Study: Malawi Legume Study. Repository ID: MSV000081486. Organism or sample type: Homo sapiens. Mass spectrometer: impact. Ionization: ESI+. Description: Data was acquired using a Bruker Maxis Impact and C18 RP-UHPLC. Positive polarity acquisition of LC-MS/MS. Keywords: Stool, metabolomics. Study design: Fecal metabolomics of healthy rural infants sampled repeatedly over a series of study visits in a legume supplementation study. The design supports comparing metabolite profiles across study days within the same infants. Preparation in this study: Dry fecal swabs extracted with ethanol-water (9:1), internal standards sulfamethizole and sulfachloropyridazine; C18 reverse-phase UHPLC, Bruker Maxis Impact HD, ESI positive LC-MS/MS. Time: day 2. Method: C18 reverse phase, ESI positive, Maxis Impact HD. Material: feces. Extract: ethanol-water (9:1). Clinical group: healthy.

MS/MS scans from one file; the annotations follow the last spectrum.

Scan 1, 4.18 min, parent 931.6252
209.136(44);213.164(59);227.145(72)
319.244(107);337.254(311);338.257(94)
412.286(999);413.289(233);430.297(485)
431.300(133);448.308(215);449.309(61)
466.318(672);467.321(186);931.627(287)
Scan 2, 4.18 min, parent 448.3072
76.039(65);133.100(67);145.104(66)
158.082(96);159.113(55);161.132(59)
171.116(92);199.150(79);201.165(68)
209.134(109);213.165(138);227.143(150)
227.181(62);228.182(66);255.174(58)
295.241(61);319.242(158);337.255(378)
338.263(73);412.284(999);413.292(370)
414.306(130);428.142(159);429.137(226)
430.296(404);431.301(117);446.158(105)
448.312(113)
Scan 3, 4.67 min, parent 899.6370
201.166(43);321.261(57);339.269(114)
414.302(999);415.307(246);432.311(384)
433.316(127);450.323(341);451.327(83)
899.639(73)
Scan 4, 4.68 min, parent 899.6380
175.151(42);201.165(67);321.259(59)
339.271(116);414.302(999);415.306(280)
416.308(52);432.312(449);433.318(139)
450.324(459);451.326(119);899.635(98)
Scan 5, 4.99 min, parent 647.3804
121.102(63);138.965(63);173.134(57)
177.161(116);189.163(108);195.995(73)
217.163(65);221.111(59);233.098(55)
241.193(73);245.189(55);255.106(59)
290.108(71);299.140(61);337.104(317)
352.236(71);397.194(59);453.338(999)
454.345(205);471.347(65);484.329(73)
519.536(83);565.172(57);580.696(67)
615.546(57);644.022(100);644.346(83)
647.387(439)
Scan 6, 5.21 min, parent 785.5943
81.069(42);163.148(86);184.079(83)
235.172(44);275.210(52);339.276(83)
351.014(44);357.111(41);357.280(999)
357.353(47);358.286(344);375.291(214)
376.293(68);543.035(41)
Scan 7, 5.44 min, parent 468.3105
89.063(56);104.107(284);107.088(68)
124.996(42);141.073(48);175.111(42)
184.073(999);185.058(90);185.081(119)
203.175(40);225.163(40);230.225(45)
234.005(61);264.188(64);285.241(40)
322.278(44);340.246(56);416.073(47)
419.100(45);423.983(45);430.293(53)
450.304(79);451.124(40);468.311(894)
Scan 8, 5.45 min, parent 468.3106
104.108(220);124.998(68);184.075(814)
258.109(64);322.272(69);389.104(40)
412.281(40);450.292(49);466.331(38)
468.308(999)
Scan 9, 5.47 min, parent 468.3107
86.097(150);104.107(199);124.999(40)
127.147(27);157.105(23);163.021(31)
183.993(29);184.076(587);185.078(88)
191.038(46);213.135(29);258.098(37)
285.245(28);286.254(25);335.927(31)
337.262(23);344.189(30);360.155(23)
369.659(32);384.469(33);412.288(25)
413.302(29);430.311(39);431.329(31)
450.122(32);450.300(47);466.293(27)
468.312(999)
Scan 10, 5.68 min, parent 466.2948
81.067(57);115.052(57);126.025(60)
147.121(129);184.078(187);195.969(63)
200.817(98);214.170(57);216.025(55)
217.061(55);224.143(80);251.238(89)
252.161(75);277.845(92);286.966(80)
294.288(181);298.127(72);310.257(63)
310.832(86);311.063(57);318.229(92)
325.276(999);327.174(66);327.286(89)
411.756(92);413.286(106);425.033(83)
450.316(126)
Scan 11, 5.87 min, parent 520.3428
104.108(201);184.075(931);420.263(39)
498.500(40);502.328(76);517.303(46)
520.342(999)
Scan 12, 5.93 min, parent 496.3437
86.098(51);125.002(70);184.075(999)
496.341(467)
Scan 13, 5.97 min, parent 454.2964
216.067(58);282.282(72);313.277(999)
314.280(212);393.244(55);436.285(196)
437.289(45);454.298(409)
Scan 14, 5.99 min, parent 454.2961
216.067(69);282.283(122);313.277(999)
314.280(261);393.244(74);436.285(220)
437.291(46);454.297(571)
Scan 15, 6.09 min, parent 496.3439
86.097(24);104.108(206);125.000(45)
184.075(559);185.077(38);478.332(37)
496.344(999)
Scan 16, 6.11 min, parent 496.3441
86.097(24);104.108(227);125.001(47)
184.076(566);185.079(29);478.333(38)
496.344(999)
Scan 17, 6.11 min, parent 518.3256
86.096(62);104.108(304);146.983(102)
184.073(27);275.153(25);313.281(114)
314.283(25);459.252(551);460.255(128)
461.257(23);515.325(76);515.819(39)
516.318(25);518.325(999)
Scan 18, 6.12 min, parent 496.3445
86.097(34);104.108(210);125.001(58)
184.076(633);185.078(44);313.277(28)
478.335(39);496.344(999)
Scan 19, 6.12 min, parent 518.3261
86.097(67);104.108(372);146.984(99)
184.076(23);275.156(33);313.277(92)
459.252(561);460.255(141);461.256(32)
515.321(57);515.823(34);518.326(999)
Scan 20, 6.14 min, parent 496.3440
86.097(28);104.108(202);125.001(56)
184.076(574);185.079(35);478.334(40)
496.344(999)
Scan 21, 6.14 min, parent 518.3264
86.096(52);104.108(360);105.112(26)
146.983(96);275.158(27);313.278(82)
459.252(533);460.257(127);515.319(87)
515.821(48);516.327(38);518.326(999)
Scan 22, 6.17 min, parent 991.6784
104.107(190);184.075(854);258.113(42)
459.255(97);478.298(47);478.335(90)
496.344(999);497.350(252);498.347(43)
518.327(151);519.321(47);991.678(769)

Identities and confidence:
1 (931.6252): Ion formula C52H87N2O12+; adduct and structure open.
Peak assignments: 213.164 C16H21+; 319.244 C24H31+; 337.254 C24H33O+; 412.286 C26H38NO3+; 430.297 C26H40NO4+; 448.308 C26H42NO5+; 466.318 C26H44NO6+; 931.627 precursor
2 (448.3072): Ion formula C26H42NO5+; adduct and structure open.
Peak assignments: 76.039 C2H6NO2+; 133.100 C10H13+; 158.082 C7H12NO3+; 161.132 C12H17+; 171.116 C13H15+; 201.165 C15H21+; 209.134 C16H17+; 213.165 C16H21+; 227.143 C16H19O+; 227.181 C17H23+; 255.174 C18H23O+; 295.241 C22H31+; 319.242 C24H31+; 337.255 C24H33O+; 412.284 C26H38NO3+; 430.296 C26H40NO4+
3 (899.6370): Ion formula C52H87N2O10+; adduct and structure open.
Peak assignments: 201.166 C15H21+; 339.269 C24H35O+; 414.302 C26H40NO3+; 432.311 C26H42NO4+; 450.323 C26H44NO5+; 899.639 precursor
4 (899.6380): Ion formula C52H87N2O10+; adduct and structure open. Confidence 1.00.
Peak assignments: 201.165 C15H21+; 321.259 C24H33+; 414.302 C26H40NO3+; 432.312 C26H42NO4+; 450.324 C26H44NO5+; 899.635 precursor
5 (647.3804): Ion formula C36H55O10+; adduct and structure open.
Ranked candidates for C36H54O10 [M+H]+: CC1(C(=O)O)CCC2(C)CCC3(C)C(=CC(=O)C4C5(C)CCC(OC6OC(C(=O)O)C(O)C(O)C6O)C(C)(C)C5CCC43C)C2C1, p=0.10; not listed, p=0.90
Peak assignments: 121.102 C9H13+; 173.134 C13H17+; 189.163 C14H21+; 233.098 C17H13O+; 245.189 C17H25O+; 255.106 C9H19O8+; 453.338 C30H45O3+; 471.347 C30H47O4+
6 (785.5943): Ion formula C48H81O8+; adduct and structure open. Confidence 0.99.
Peak assignments: 81.069 C6H9+; 163.148 C12H19+; 357.280 C24H37O2+; 357.353 C26H45+; 375.291 C24H39O3+
7 (468.3105): [M+H]+ of LPC 14:0, C22H46NO7P (rule-based lipid annotation). Branching and the place of the chain on the backbone are not determined.
Peak assignments: 104.107 C5H14NO+; 175.111 C12H15O+; 184.073 C5H15NO4P+; 185.058 C5H14O5P+; 185.081 C9H13O4+; 285.241 C17H33O3+; 340.246 C19H34NO4+; 430.293 C19H45NO7P+; 468.311 precursor
8 (468.3106): Fragments are those of a lysophosphatidylcholine. Mass fits LPC 14:0, C22H46NO7P, as [M+H]+.
Peak assignments: 104.108 C5H14NO+; 258.109 C8H21NO6P+; 322.272 C20H36NO2+; 412.281 C19H43NO6P+; 468.308 precursor
9 (468.3107): Ion formula C22H47NO7P+; adduct and structure open.
Peak assignments: 86.097 C5H12N+; 104.107 C5H14NO+; 124.999 C2H6O4P+; 127.147 C9H19+; 184.076 C12H10NO+; 286.254 C20H32N+; 413.302 C20H46O6P+; 450.300 C22H45NO6P+; 468.312 precursor
10 (466.2948): Ion formula C22H45NO7P+; adduct and structure open. Confidence 0.92.
Peak assignments: 251.238 C17H31O+; 252.161 C14H22NO3+; 325.276 C20H37O3+
11 (520.3428): lysophosphatidylcholine; LPC 18:2; C26H50NO7P; [M+H]+.
Peak assignments: 104.108 C5H14NO+; 184.075 C12H10NO+; 502.328 C26H49NO6P+; 520.342 precursor
12 (496.3437): Ion formula C24H51NO7P+; adduct and structure open. Likely class: Glycerophospholipids.
Peak assignments: 86.098 C5H12N+; 184.075 C12H10NO+; 496.341 precursor
13 (454.2964): C21H44NO7P, seen as [M+H]+: LPE 16:0.
Peak assignments: 436.285 C21H43NO6P+; 454.298 precursor
14 (454.2961): Lipid LPE 16:0 (C21H44NO7P, [M+H]+), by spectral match.
Peak assignments: 436.285 C21H43NO6P+; 454.297 precursor
15 (496.3439): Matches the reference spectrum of LPC 16:0: C24H50NO7P, ion [M+H]+.
Peak assignments: 86.097 C5H12N+; 104.108 C5H14NO+; 125.000 C2H6O4P+; 184.075 C12H10NO+; 478.332 C24H49NO6P+; 496.344 precursor
16 (496.3441): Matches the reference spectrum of LPC 16:0: C24H51NO7P, ion [M]+.
Peak assignments: 86.097 C5H12N+; 104.108 C5H14NO+; 184.076 C12H10NO+; 478.333 C24H49NO6P+; 496.344 precursor
17 (518.3256): Tentative: LPC 16:0 (C24H50NO7P, [M+Na]+).
Peak assignments: 86.096 C5H12N+; 104.108 C5H14NO+; 146.983 C2H5NaO4P+; 459.252 C21H41NaO7P+; 518.325 precursor
18 (496.3445): C24H50NO7P, seen as [M+H]+: LPC 16:0.
Peak assignments: 86.097 C5H12N+; 104.108 C5H14NO+; 184.076 C12H10NO+; 496.344 precursor
19 (518.3261): [M+Na]+ of LPC 16:0, C24H50NO7P; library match, given at the level the spectrum supports.
Peak assignments: 86.097 C5H12N+; 104.108 C5H14NO+; 146.984 C4H4O4P+; 459.252 C21H41NaO7P+; 518.326 precursor
20 (496.3440): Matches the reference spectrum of LPC 16:0: C24H50NO7P, ion [M+H]+.
Peak assignments: 86.097 C5H12N+; 104.108 C5H14NO+; 125.001 C2H6O4P+; 184.076 C12H10NO+; 496.344 precursor
21 (518.3264): Tentative: LPC 16:0 (C24H50NO7P, [M+Na]+).
Peak assignments: 86.096 C5H12N+; 104.108 C5H14NO+; 146.983 C2H5NaO4P+; 459.252 C21H41NaO7P+; 518.326 precursor
22 (991.6784): Ion formula C48H101N2O14P2+; adduct and structure open. Confidence 0.98.
Peak assignments: 104.107 C5H14NO+; 184.075 C12H10NO+; 258.113 C15H16NO3+; 991.678 precursor
